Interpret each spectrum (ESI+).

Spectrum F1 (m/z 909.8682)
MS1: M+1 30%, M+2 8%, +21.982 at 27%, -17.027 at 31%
m/z 95.0850, Int. 133 <C7H11+> | m/z 109.1007, Int. 89 <C8H13+> |
m/z 551.5000, Int. 274 <C35H67O4+> | m/z 552.5032, Int. 439 |
m/z 580.5319, Int. 107 <C36H70NO4+> | m/z 607.5602, Int. 317 <C39H75O4+> |
m/z 608.5649, Int. 539 | m/z 635.5926, Int. 403 <C41H79O4+> |
m/z 636.5966, Int. 1000 | m/z 664.6287, Int. 104
Composition C56H113N2O6+; not identified further. This ion alone may not settle the call. RT 970 s. Energy setting: 27.

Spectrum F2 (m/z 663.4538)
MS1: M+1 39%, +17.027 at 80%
m/z 439.2005, Int. 155 <C26H32O4P+> | m/z 495.2626, Int. 1000 <C30H40O4P+> |
m/z 551.3248, Int. 662 <C34H48O4P+> | m/z 607.3871, Int. 245 <C38H56O4P+ (loss of C4H8)>
Putatively Tris(2,4-di-tert-butylphenyl)phosphate (C42H63O4P, [M+H]+): CC(C)(C)c1ccc(OP(=O)(Oc2ccc(C(C)(C)C)cc2C(C)(C)C)Oc2ccc(C(C)(C)C)cc2C(C)(C)C)c(C(C)(C)C)c1. RT 971 s. Energy setting: 27.

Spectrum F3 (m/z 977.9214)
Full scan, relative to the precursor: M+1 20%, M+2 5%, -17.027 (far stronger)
m/z 95.0851, Int. 326 <C7H11+> | m/z 604.5365, Int. 352 |
m/z 605.5367, Int. 778 | m/z 623.4976, Int. 391 |
m/z 676.6261, Int. 600 <C43H82NO4+> | m/z 677.6310, Int. 938 |
m/z 678.6357, Int. 1000 <C43H84NO4+> | m/z 679.6431, Int. 485 |
m/z 680.6505, Int. 360 <C43H86NO4+> | m/z 704.6522, Int. 318 <C45H86NO4+>
Composition C61H121N2O6+; not identified further. This ion alone may not settle the call. RT 972 s. Energy setting: 27.

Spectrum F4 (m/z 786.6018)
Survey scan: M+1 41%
m/z 184.0721, Int. 1000 <C5H15NO4P+>
phosphatidylcholine; PC 36:2; C44H84NO8P; [M+H]+. RT 972 s. Energy setting: 27.

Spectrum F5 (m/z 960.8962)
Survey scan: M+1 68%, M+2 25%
m/z 81.0695, Int. 111 <C6H9+> | m/z 95.0851, Int. 172 <C7H11+> |
m/z 97.1008, Int. 88 <C7H13+> | m/z 109.1007, Int. 120 <C8H13+> |
m/z 575.5000, Int. 979 <C37H67O4+> | m/z 603.5309, Int. 542 <C39H71O4+> |
m/z 659.5935, Int. 130 <C43H79O4+> | m/z 661.6089, Int. 731 <C43H81O4+> |
m/z 663.6245, Int. 1000 <C43H83O4+> | m/z 687.6246, Int. 774 <C45H83O4+>
Lipid: TG 58:2 (C61H114O6, [M+NH4]+). RT 972 s. Energy setting: 27.

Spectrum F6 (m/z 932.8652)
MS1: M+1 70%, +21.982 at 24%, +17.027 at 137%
m/z 81.0695, Int. 114 <C6H9+> | m/z 95.0851, Int. 161 <C7H11+> |
m/z 97.1007, Int. 98 <C7H13+> | m/z 109.1006, Int. 123 <C8H13+> |
m/z 575.4999, Int. 791 <C37H67O4+> | m/z 603.5307, Int. 644 <C39H71O4+> |
m/z 631.5618, Int. 234 <C41H75O4+> | m/z 633.5775, Int. 1000 <C41H77O4+> |
m/z 635.5932, Int. 778 <C41H79O4+> | m/z 659.5933, Int. 659 <C43H79O4+>
Level 3: TG 56:2 | C59H110O6 | [M+NH4]+. RT 973 s. Energy setting: 27.

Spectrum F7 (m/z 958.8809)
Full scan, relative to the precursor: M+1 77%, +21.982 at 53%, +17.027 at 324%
m/z 81.0695, Int. 89 <C6H9+> | m/z 95.0851, Int. 130 <C7H11+> |
m/z 97.1008, Int. 63 <C7H13+> | m/z 109.1006, Int. 102 <C8H13+> |
m/z 121.1005, Int. 62 <C9H13+> | m/z 263.2351, Int. 82 <C18H31O+> |
m/z 265.2509, Int. 84 <C18H33O+> | m/z 601.5151, Int. 1000 <C39H69O4+> |
m/z 659.5933, Int. 865 <C43H79O4+> | m/z 661.6087, Int. 962 <C43H81O4+>
Lipid: TG 58:3 (C61H112O6, [M+NH4]+). RT 973 s. Energy setting: 27.

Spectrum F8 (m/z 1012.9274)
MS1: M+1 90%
m/z 81.0695, Int. 87 <C6H9+> | m/z 95.0851, Int. 125 <C7H11+> |
m/z 109.1008, Int. 85 <C8H13+> | m/z 123.1162, Int. 54 <C9H15+> |
m/z 245.2250, Int. 54 <C18H29+> | m/z 263.2350, Int. 81 <C18H31O+> |
m/z 321.3130, Int. 87 <C22H41O+> | m/z 599.4996, Int. 416 <C39H67O4+> |
m/z 657.5774, Int. 667 <C43H77O4+> | m/z 715.6552, Int. 1000 <C47H87O4+>
Level 3: TG 62:4 | C65H118O6 | [M+NH4]+. RT 973 s. Energy setting: 27.

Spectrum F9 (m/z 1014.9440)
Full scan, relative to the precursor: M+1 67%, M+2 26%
m/z 81.0695, Int. 49 <C6H9+> | m/z 95.0851, Int. 79 <C7H11+> |
m/z 109.1007, Int. 57 <C8H13+> | m/z 265.2508, Int. 48 <C18H33O+> |
m/z 321.3131, Int. 75 <C22H41O+> | m/z 601.5148, Int. 151 <C39H69O4+> |
m/z 659.5931, Int. 1000 <C43H79O4+> | m/z 715.6556, Int. 487 <C47H87O4+> |
m/z 716.6584, Int. 46 | m/z 717.6691, Int. 221 <C47H89O4+>
Lipid: TG 62:3 (C65H120O6, [M+NH4]+). RT 973 s. Energy setting: 27.

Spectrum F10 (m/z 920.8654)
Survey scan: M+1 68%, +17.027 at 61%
m/z 95.0851, Int. 160 <C7H11+> | m/z 265.2509, Int. 131 <C18H33O+> |
m/z 563.5006, Int. 188 <C36H67O4+> | m/z 577.5153, Int. 601 <C37H69O4+> |
m/z 591.5313, Int. 193 <C38H71O4+> | m/z 605.5470, Int. 323 <C39H73O4+> |
m/z 619.5617, Int. 335 <C40H75O4+> | m/z 621.5775, Int. 1000 <C40H77O4+> |
m/z 633.5795, Int. 151 <C41H77O4+> | m/z 647.5936, Int. 589 <C42H79O4+>
triacylglycerol; TG 55:1; C58H110O6; [M+NH4]+. RT 973 s. Energy setting: 27.

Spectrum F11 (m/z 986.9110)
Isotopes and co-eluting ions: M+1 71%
m/z 81.0695, Int. 86 <C6H9+> | m/z 95.0851, Int. 130 <C7H11+> |
m/z 97.1007, Int. 65 <C7H13+> | m/z 109.1007, Int. 79 <C8H13+> |
m/z 123.1162, Int. 58 <C9H15+> | m/z 263.2354, Int. 80 <C18H31O+> |
m/z 265.2509, Int. 81 <C18H33O+> | m/z 601.5154, Int. 997 <C39H69O4+> |
m/z 687.6247, Int. 786 <C45H83O4+> | m/z 689.6401, Int. 1000 <C45H85O4+>
[M+NH4]+ of TG 60:3, C63H116O6 (rule-based lipid annotation). RT 974 s. Energy setting: 27.

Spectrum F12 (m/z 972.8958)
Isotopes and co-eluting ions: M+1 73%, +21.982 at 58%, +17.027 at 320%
m/z 81.0695, Int. 91 <C6H9+> | m/z 95.0851, Int. 134 <C7H11+> |
m/z 97.1007, Int. 73 <C7H13+> | m/z 109.1007, Int. 90 <C8H13+> |
m/z 123.1159, Int. 51 <C9H15+> | m/z 263.2356, Int. 76 <C18H31O+> |
m/z 265.2515, Int. 80 <C18H33O+> | m/z 601.5154, Int. 1000 <C39H69O4+> |
m/z 673.6090, Int. 771 <C44H81O4+> | m/z 675.6243, Int. 954 <C44H83O4+>
[M+NH4]+ of TG 59:3, C62H114O6 (rule-based lipid annotation). Only the total of carbons and double bonds is known. RT 975 s. Energy setting: 27.

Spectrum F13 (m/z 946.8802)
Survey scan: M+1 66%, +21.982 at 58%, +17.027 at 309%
m/z 81.0695, Int. 99 <C6H9+> | m/z 95.0851, Int. 149 <C7H11+> |
m/z 109.1006, Int. 99 <C8H13+> | m/z 123.1160, Int. 86 <C9H15+> |
m/z 263.2354, Int. 108 <C18H31O+> | m/z 575.4999, Int. 865 <C37H67O4+> |
m/z 603.5308, Int. 208 <C39H71O4+> | m/z 647.5934, Int. 372 <C42H79O4+> |
m/z 649.6088, Int. 1000 <C42H81O4+> | m/z 673.6086, Int. 602 <C44H81O4+>
Level 3: TG 57:2 | C60H112O6 | [M+NH4]+. RT 975 s. Energy setting: 27.

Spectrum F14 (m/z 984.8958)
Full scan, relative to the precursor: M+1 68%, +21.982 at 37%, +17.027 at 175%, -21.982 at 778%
m/z 81.0695, Int. 76 <C6H9+> | m/z 95.0851, Int. 106 <C7H11+> |
m/z 109.1004, Int. 61 <C8H13+> | m/z 123.1160, Int. 51 <C9H15+> |
m/z 245.2248, Int. 53 <C18H29+> | m/z 263.2350, Int. 90 <C18H31O+> |
m/z 599.4996, Int. 656 <C39H67O4+> | m/z 685.6097, Int. 47 <C45H81O4+> |
m/z 687.6246, Int. 1000 <C45H83O4+>
Level 3: TG 60:4 | C63H114O6 | [M+NH4]+. RT 975 s. Energy setting: 27.

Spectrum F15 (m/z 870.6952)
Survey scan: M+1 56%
m/z 184.0722, Int. 1000 <C5H15NO4P+>
Ion C50H97NO8P+, likely [M+H]+ of C50H96NO8P; structure open. Likely class: Glycerophospholipids. RT 975 s. Energy setting: 27.

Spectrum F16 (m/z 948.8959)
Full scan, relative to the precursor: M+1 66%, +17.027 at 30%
m/z 95.0851, Int. 125 <C7H11+> | m/z 109.1007, Int. 88 <C8H13+> |
m/z 265.2509, Int. 90 <C18H33O+> | m/z 563.4999, Int. 103 <C36H67O4+> |
m/z 577.5155, Int. 974 <C37H69O4+> | m/z 591.5312, Int. 98 <C38H71O4+> |
m/z 649.6089, Int. 1000 <C42H81O4+> | m/z 661.6087, Int. 95 <C43H81O4+> |
m/z 675.6245, Int. 825 <C44H83O4+> | m/z 677.6401, Int. 101 <C44H85O4+>
Level 3: TG 57:1 | C60H114O6 | [M+NH4]+. RT 976 s. Energy setting: 27.

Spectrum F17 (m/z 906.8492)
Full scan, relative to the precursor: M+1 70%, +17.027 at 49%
m/z 81.0695, Int. 58 <C6H9+> | m/z 95.0851, Int. 106 <C7H11+> |
m/z 97.1007, Int. 59 <C7H13+> | m/z 109.1007, Int. 77 <C8H13+> |
m/z 226.9500, Int. 59 | m/z 265.2509, Int. 74 <C18H33O+> |
m/z 577.5155, Int. 604 <C37H69O4+> | m/z 605.5464, Int. 1000 <C39H73O4+> |
m/z 607.5616, Int. 841 <C39H75O4+> | m/z 633.5778, Int. 507 <C41H77O4+>
triacylglycerol; TG 54:1; C57H108O6; [M+NH4]+. RT 976 s. Energy setting: 27.

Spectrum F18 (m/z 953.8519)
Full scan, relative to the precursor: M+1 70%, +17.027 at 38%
m/z 95.0848, Int. 13 <C7H11+> | m/z 105.9810, Int. 34 |
m/z 105.9854, Int. 14 | m/z 577.5163, Int. 31 |
m/z 599.4979, Int. 61 <C37H68NaO4+> | m/z 649.6085, Int. 31 |
m/z 671.5919, Int. 58 | m/z 675.6234, Int. 30 |
m/z 697.6063, Int. 52 <C44H82NaO4+> | m/z 953.8448, Int. 1000 <precursor>
Ion C60H114NaO6+, likely [M+Na]+ of C60H114O6; structure open. RT 977 s. Energy setting: 27.

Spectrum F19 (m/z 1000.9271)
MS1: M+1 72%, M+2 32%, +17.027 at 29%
m/z 81.0694, Int. 85 <C6H9+> | m/z 95.0851, Int. 139 <C7H11+> |
m/z 109.1006, Int. 120 <C8H13+> | m/z 123.1161, Int. 68 <C9H15+> |
m/z 263.2354, Int. 70 <C18H31O+> | m/z 265.2512, Int. 71 <C18H33O+> |
m/z 575.5008, Int. 65 <C37H67O4+> | m/z 601.5153, Int. 955 <C39H69O4+> |
m/z 701.6400, Int. 762 <C46H85O4+> | m/z 703.6555, Int. 1000 <C46H87O4+>
[M+NH4]+ of TG 61:3, C64H118O6 (rule-based lipid annotation). RT 978 s. Energy setting: 27.

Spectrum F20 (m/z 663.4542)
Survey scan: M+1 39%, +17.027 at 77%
m/z 439.2003, Int. 160 <C26H32O4P+> | m/z 495.2626, Int. 1000 <C30H40O4P+> |
m/z 551.3251, Int. 698 <C34H48O4P+> | m/z 607.3873, Int. 283 <C38H56O4P+ (loss of C4H8)> |
m/z 663.4489, Int. 44 <precursor>
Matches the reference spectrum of Tris(2,4-di-tert-butylphenyl)phosphate. Formula C42H63O4P, ion [M+H]+, structure CC(C)(C)c1ccc(OP(=O)(Oc2ccc(C(C)(C)C)cc2C(C)(C)C)Oc2ccc(C(C)(C)C)cc2C(C)(C)C)c(C(C)(C)C)c1. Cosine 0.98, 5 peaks. RT 979 s. Energy setting: 27.

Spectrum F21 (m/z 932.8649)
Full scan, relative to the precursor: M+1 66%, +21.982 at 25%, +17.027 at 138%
m/z 81.0695, Int. 115 <C6H9+> | m/z 95.0851, Int. 198 <C7H11+> |
m/z 97.1008, Int. 120 <C7H13+> | m/z 109.1006, Int. 129 <C8H13+> |
m/z 575.4998, Int. 860 <C37H67O4+> | m/z 603.5308, Int. 745 <C39H71O4+> |
m/z 631.5621, Int. 262 <C41H75O4+> | m/z 633.5773, Int. 1000 <C41H77O4+> |
m/z 635.5928, Int. 954 <C41H79O4+> | m/z 659.5934, Int. 739 <C43H79O4+>
triacylglycerol; TG 56:2; C59H110O6; [M+NH4]+. RT 980 s. Energy setting: 27.

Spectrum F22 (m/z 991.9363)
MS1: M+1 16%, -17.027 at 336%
m/z 604.5345, Int. 491 | m/z 605.5374, Int. 696 |
m/z 606.5411, Int. 433 <C38H72NO4+> | m/z 623.4971, Int. 358 |
m/z 689.6368, Int. 316 | m/z 690.6416, Int. 567 <C44H84NO4+> |
m/z 691.6470, Int. 1000 | m/z 692.6508, Int. 923 <C44H86NO4+> |
m/z 693.6625, Int. 266 | m/z 711.6198, Int. 252 <C42H83N2O6+>
Composition C62H123N2O6+; not identified further. This ion alone may not settle the call. RT 980 s. Energy setting: 27.

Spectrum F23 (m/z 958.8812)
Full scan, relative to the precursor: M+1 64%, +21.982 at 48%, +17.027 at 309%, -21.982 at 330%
m/z 81.0695, Int. 119 <C6H9+> | m/z 95.0852, Int. 173 <C7H11+> |
m/z 97.1006, Int. 81 <C7H13+> | m/z 109.1005, Int. 83 <C8H13+> |
m/z 121.1004, Int. 89 <C9H13+> | m/z 123.1160, Int. 76 <C9H15+> |
m/z 265.2509, Int. 87 <C18H33O+> | m/z 601.5152, Int. 958 <C39H69O4+> |
m/z 659.5931, Int. 806 <C43H79O4+> | m/z 661.6086, Int. 1000 <C43H81O4+>
[M+NH4]+ of TG 58:3, C61H112O6 (rule-based lipid annotation). RT 980 s. Energy setting: 27.

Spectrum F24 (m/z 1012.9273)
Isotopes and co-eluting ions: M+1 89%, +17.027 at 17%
m/z 81.0693, Int. 94 <C6H9+> | m/z 95.0853, Int. 124 <C7H11+> |
m/z 109.1002, Int. 90 <C8H13+> | m/z 245.2243, Int. 58 <C18H29+> |
m/z 263.2351, Int. 90 <C18H31O+> | m/z 321.3134, Int. 62 <C22H41O+> |
m/z 599.4995, Int. 400 <C39H67O4+> | m/z 657.5771, Int. 775 <C43H77O4+> |
m/z 715.6548, Int. 1000 <C47H87O4+> | m/z 717.6661, Int. 71 <C47H89O4+>
triacylglycerol; TG 62:4; C65H118O6; [M+NH4]+. RT 980 s. Energy setting: 27.

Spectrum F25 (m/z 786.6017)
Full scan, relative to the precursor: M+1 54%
m/z 184.0721, Int. 1000 <C5H15NO4P+>
Composition C44H85NO8P+; not identified further. Likely class: Glycerophospholipids. RT 981 s. Energy setting: 27.

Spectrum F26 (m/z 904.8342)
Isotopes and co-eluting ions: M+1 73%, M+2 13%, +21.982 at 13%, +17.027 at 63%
m/z 95.0849, Int. 77 <C7H11+> | m/z 265.2515, Int. 93 <C18H33O+> |
m/z 575.4997, Int. 81 <C37H67O4+> | m/z 602.5182, Int. 94 |
m/z 603.5303, Int. 670 <C39H71O4+> | m/z 604.5339, Int. 167 |
m/z 605.5453, Int. 1000 <C39H73O4+> | m/z 606.5491, Int. 75 |
m/z 607.5590, Int. 144 <C39H75O4+> | m/z 631.5627, Int. 107 <C41H75O4+>
[M+NH4]+ of TG 54:2, C57H106O6 (rule-based lipid annotation). RT 981 s. Energy setting: 27.

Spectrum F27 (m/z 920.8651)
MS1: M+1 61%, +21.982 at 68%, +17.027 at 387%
m/z 95.0852, Int. 174 <C7H11+> | m/z 265.2519, Int. 130 <C18H33O+> |
m/z 563.5024, Int. 139 <C36H67O4+> | m/z 577.5147, Int. 489 <C37H69O4+> |
m/z 591.5350, Int. 176 <C38H71O4+> | m/z 605.5457, Int. 405 <C39H73O4+> |
m/z 619.5591, Int. 322 <C40H75O4+> | m/z 621.5773, Int. 1000 <C40H77O4+> |
m/z 633.5812, Int. 241 <C41H77O4+> | m/z 647.5931, Int. 646 <C42H79O4+>
[M+NH4]+ of TG 55:1, C58H110O6 (rule-based lipid annotation). RT 981 s. Energy setting: 27.

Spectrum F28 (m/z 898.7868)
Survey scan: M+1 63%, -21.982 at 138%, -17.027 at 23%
m/z 81.0696, Int. 66 <C6H9+> | m/z 95.0850, Int. 95 <C7H11+> |
m/z 109.1007, Int. 73 <C8H13+> | m/z 121.1006, Int. 64 <C9H13+> |
m/z 123.1161, Int. 46 <C9H15+> | m/z 135.1164, Int. 46 <C10H15+> |
m/z 263.2353, Int. 89 <C18H31O+> | m/z 339.2868, Int. 47 <C21H39O3+> |
m/z 599.4996, Int. 467 <C39H67O4+> | m/z 601.5151, Int. 1000 <C39H69O4+>
Ion C57H104NO6+, likely [M+NH4]+ of C57H100O6; structure open. Likely class: Glycerolipids. RT 982 s. Energy setting: 27.

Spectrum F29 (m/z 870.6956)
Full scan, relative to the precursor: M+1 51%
m/z 184.0722, Int. 1000 <C5H15NO4P+>
Ion C50H97NO8P+, likely [M+H]+ of C50H96NO8P; structure open. RT 982 s. Energy setting: 27.

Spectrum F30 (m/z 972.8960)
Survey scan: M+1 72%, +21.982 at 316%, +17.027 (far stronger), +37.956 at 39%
m/z 81.0694, Int. 150 <C6H9+> | m/z 83.0851, Int. 66 <C6H11+> |
m/z 95.0849, Int. 117 <C7H11+> | m/z 97.1005, Int. 71 <C7H13+> |
m/z 109.1008, Int. 89 <C8H13+> | m/z 123.1160, Int. 67 <C9H15+> |
m/z 263.2353, Int. 63 <C18H31O+> | m/z 601.5154, Int. 942 <C39H69O4+> |
m/z 673.6085, Int. 810 <C44H81O4+> | m/z 675.6245, Int. 1000 <C44H83O4+>
Level 3: TG 59:3 | C62H114O6 | [M+NH4]+. RT 982 s. Energy setting: 27.

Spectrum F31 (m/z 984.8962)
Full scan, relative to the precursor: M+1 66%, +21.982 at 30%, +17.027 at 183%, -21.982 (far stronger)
m/z 81.0695, Int. 45 <C6H9+> | m/z 95.0851, Int. 46 <C7H11+> |
m/z 123.1162, Int. 76 <C9H15+> | m/z 263.2351, Int. 104 <C18H31O+> |
m/z 425.3981, Int. 47 <C27H53O3+> | m/z 517.6925, Int. 46 |
m/z 599.5002, Int. 631 <C39H67O4+> | m/z 629.5500, Int. 55 <C41H73O4+> |
m/z 685.6102, Int. 73 <C45H81O4+> | m/z 687.6246, Int. 1000 <C45H83O4+>
[M+NH4]+ of TG 60:4, C63H114O6 (rule-based lipid annotation). RT 982 s. Energy setting: 27.

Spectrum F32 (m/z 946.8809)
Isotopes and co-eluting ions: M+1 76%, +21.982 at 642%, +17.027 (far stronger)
m/z 81.0694, Int. 121 <C6H9+> | m/z 95.0852, Int. 181 <C7H11+> |
m/z 109.1003, Int. 128 <C8H13+> | m/z 561.4851, Int. 169 <C36H65O4+> |
m/z 575.5001, Int. 1000 <C37H67O4+> | m/z 589.5163, Int. 94 <C38H69O4+> |
m/z 603.5311, Int. 192 <C39H71O4+> | m/z 647.5911, Int. 387 <C42H79O4+> |
m/z 649.6085, Int. 993 <C42H81O4+> | m/z 673.6085, Int. 809 <C44H81O4+>
[M+NH4]+ of TG 57:2, C60H112O6 (rule-based lipid annotation). RT 983 s. Energy setting: 27.

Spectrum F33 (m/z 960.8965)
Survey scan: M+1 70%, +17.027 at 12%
m/z 81.0695, Int. 112 <C6H9+> | m/z 95.0851, Int. 175 <C7H11+> |
m/z 97.1007, Int. 92 <C7H13+> | m/z 109.1007, Int. 114 <C8H13+> |
m/z 575.4999, Int. 909 <C37H67O4+> | m/z 603.5309, Int. 597 <C39H71O4+> |
m/z 659.5936, Int. 162 <C43H79O4+> | m/z 661.6088, Int. 780 <C43H81O4+> |
m/z 663.6245, Int. 1000 <C43H83O4+> | m/z 687.6246, Int. 728 <C45H83O4+>
Level 3: TG 58:2 | C61H114O6 | [M+NH4]+. RT 984 s. Energy setting: 27.

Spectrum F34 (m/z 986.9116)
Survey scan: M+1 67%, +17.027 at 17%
m/z 81.0695, Int. 91 <C6H9+> | m/z 95.0851, Int. 133 <C7H11+> |
m/z 97.1007, Int. 54 <C7H13+> | m/z 109.1006, Int. 88 <C8H13+> |
m/z 123.1161, Int. 57 <C9H15+> | m/z 263.2351, Int. 82 <C18H31O+> |
m/z 265.2508, Int. 82 <C18H33O+> | m/z 601.5151, Int. 1000 <C39H69O4+> |
m/z 687.6243, Int. 783 <C45H83O4+> | m/z 689.6398, Int. 983 <C45H85O4+>
[M+NH4]+ of TG 60:3, C63H116O6 (rule-based lipid annotation). RT 984 s. Energy setting: 27.

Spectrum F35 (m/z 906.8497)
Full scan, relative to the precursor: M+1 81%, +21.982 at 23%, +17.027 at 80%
m/z 95.0852, Int. 164 <C7H11+> | m/z 226.9500, Int. 213 |
m/z 265.2513, Int. 118 <C18H33O+> | m/z 362.9249, Int. 109 |
m/z 577.5147, Int. 521 <C37H69O4+> | m/z 604.5344, Int. 129 |
m/z 605.5461, Int. 1000 <C39H73O4+> | m/z 606.5490, Int. 102 |
m/z 607.5610, Int. 881 <C39H75O4+> | m/z 633.5774, Int. 486 <C41H77O4+>
Lipid: TG 54:1 (C57H108O6, [M+NH4]+). RT 984 s. Energy setting: 27.

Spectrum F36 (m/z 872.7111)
m/z 184.0721, Int. 1000 <C5H15NO4P+> | m/z 575.4998, Int. 324 <C37H67O4+> |
m/z 599.4996, Int. 141
Ion C50H99NO8P+, likely [M+H]+ of C50H98NO8P; structure open. Likely class: Glycerophospholipids. RT 986 s. Energy setting: 27.

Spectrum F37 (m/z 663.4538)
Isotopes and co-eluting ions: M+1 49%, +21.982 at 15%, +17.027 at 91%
m/z 439.2000, Int. 139 <C26H32O4P+> | m/z 495.2625, Int. 1000 <C30H40O4P+> |
m/z 551.3250, Int. 683 <C34H48O4P+> | m/z 607.3874, Int. 266 <C38H56O4P+ (loss of C4H8)>
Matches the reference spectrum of Tris(2,4-di-tert-butylphenyl)phosphate. Formula C42H63O4P, ion [M+H]+, structure CC(C)(C)c1ccc(OP(=O)(Oc2ccc(C(C)(C)C)cc2C(C)(C)C)Oc2ccc(C(C)(C)C)cc2C(C)(C)C)c(C(C)(C)C)c1. RT 986 s. Energy setting: 27.

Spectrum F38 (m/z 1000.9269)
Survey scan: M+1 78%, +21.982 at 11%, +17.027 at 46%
m/z 81.0694, Int. 80 <C6H9+> | m/z 95.0849, Int. 122 <C7H11+> |
m/z 109.1005, Int. 102 <C8H13+> | m/z 263.2351, Int. 107 <C18H31O+> |
m/z 265.2509, Int. 127 <C18H33O+> | m/z 575.5006, Int. 83 <C37H67O4+> |
m/z 601.5150, Int. 945 <C39H69O4+> | m/z 629.5475, Int. 85 <C41H73O4+> |
m/z 701.6398, Int. 755 <C46H85O4+> | m/z 703.6550, Int. 1000 <C46H87O4+>
Lipid: TG 61:3 (C64H118O6, [M+NH4]+). RT 986 s. Energy setting: 27.

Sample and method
Species: Helicoverpa armigera
MS platform: Thermo Fusion Tribrid Orbitrap
Material: whole larvae
Method: positive mode
Treatment: artificial diet (control)
Medium: artificial diet
Time: early response (0.5-6 h)
Run details: chromatography: Reversed phase; ACQUITY UPLC HSS T3 (100 x 2.1mm,1.8um)
Title: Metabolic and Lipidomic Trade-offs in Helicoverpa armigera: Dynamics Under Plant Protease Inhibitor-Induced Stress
